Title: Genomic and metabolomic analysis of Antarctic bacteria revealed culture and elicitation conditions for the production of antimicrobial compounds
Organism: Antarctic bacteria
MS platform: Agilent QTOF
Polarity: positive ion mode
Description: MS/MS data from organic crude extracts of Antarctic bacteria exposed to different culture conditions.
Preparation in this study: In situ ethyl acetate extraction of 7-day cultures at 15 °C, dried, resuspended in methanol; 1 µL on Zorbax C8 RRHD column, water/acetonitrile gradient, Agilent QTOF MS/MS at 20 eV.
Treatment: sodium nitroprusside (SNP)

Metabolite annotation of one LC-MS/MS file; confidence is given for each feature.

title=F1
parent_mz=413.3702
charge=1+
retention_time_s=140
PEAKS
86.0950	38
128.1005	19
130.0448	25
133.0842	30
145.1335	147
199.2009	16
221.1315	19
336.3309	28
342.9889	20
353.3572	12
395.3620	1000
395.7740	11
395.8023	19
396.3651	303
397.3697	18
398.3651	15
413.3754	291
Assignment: Likely formula C24H48N2O3 ([M+H]+, ion C24H49N2O3+).
Peak formulas, by exact mass: 145.1335: C7H17N2O+; 395.3620: C24H47N2O2+ (H2O lost); 413.3754: C24H49N2O3+ precursor
Candidates for C24H48N2O3 [M+H]+, with the chance of each: CCCCCCCCCCCCCCC(O)CC(=O)NCCCCCNC(C)=O (in silico) 14%; not listed 86%

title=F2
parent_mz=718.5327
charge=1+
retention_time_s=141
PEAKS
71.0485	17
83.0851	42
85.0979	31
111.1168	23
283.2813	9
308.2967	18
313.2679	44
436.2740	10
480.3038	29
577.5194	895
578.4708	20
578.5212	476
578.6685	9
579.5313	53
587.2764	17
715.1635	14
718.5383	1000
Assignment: Lipid: PE 34:1 (C39H76NO8P, [M+H]+).
Peak formulas, by exact mass: 83.0851: C6H11+; 577.5194: C37H69O4+ (C2H8NO4P lost); 578.5212: C33H73NO4P+ (C6H4O4 lost); 579.5313: C37H71O4+ (C2H6NO4P lost); 718.5383: C39H77NO8P+ precursor

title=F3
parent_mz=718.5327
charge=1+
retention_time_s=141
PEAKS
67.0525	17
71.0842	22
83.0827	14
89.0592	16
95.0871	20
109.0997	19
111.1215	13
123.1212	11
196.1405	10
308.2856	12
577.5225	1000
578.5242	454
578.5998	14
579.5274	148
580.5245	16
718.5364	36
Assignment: [M+H]+ of PE 34:1, C39H76NO8P (rule-based lipid annotation). Only the total of carbons and double bonds is known.
Peak formulas, by exact mass: 577.5225: C37H69O4+ (C2H8NO4P lost); 718.5364: C39H77NO8P+ precursor
